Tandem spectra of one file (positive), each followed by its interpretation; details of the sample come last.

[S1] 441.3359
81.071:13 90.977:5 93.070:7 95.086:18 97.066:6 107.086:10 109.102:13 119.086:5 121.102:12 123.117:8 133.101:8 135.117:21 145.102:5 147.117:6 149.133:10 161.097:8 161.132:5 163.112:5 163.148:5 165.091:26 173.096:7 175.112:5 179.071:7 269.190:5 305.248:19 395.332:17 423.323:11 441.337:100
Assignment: Peaks explained: 395.332 C28H43O+, 305.248 C20H33O2+, 165.091 C10H13O2+, 135.117 C10H15+, 95.086 C7H11+, 81.071 C6H9+. Ion formula C29H45O3+; adduct and structure open. Class: Steroids and steroid derivatives. (p = 1.00). RT = 630 s

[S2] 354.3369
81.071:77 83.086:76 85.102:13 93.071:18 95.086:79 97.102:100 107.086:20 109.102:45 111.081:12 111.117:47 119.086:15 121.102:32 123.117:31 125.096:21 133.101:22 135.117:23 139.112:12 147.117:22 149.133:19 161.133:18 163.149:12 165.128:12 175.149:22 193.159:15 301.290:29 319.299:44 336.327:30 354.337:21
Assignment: Fragment formulas: 111.117 C8H15+, 109.102 C8H13+, 97.102 C7H13+, 95.086 C7H11+, 83.086 C6H11+, 81.071 C6H9+. Ion formula C22H44NO2+; adduct and structure open. (p = 0.96). RT = 632 s

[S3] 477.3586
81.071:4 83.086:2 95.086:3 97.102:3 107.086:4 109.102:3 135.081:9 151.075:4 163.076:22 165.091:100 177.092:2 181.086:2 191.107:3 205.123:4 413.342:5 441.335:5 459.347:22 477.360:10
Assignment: Peaks explained: 165.091 C10H13O2+, 163.076 C10H11O2+. Ion formula C29H49O5+; adduct and structure open. Class: Prenol lipids. (p = 1.00). RT = 633 s

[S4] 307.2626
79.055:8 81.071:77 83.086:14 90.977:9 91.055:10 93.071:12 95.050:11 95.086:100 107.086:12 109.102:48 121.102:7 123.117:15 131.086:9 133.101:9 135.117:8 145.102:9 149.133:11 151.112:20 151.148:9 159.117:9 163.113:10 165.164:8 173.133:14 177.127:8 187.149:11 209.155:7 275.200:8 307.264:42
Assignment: Fragment formulas: 151.112 C10H15O+, 109.102 C8H13+, 95.086 C7H11+, 81.071 C6H9+. Ion C20H35O2+, likely [M+H]+ of C20H34O2; structure open. (p = 0.81). RT = 633 s

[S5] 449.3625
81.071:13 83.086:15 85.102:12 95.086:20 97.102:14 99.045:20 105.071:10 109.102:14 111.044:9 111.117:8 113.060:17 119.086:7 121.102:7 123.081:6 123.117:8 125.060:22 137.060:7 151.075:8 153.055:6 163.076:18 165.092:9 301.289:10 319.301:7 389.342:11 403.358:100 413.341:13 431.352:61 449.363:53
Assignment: Peaks explained: 431.352 C28H47O3+, 403.358 C27H47O2+, 163.076 C10H11O2+, 125.060 C7H9O2+, 99.045 C5H7O2+, 95.086 C7H11+. Ion formula C28H49O4+; adduct and structure open. (p = 0.94). RT = 657 s

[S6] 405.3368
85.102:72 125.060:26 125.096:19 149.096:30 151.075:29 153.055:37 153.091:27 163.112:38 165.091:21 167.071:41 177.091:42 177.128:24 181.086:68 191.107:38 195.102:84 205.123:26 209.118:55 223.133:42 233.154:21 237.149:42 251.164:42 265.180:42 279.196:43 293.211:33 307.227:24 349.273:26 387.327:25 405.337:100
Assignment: Assigned ions: 209.118 C12H17O3+, 195.102 C11H15O3+, 181.086 C10H13O3+, 85.102 C6H13+. Best ion formula, uncertain: C26H45O3+. (p = 0.65). RT = 666 s

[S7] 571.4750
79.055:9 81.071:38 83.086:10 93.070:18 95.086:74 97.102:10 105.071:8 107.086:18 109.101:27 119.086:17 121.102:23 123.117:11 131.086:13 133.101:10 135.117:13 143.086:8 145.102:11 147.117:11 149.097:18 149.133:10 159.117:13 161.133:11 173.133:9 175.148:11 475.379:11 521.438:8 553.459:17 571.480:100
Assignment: Fragments: 109.101 C8H13+, 95.086 C7H11+, 81.071 C6H9+. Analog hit: DG 36:6 | [M+H]+ | delta -42.0106 | -C2H2O. Likely C37H62O4, observed as [M+H]+. Treat the relationship as a lead only. RT = 673 s

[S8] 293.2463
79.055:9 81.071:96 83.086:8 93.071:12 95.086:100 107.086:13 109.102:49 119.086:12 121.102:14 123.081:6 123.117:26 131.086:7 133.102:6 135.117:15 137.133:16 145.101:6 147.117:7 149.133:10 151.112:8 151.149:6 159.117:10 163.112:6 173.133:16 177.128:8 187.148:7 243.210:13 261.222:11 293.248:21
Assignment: Peaks explained: 109.102 C8H13+, 95.086 C7H11+, 81.071 C6H9+. Ion formula C19H33O2+; adduct and structure open. (p = 1.00). RT = 673 s

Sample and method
Source: Mus musculus
Instrument: Q Exactive
Material: feces
Extract: methanol-water (4:1)
Method: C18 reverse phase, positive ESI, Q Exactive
Health: healthy
Title: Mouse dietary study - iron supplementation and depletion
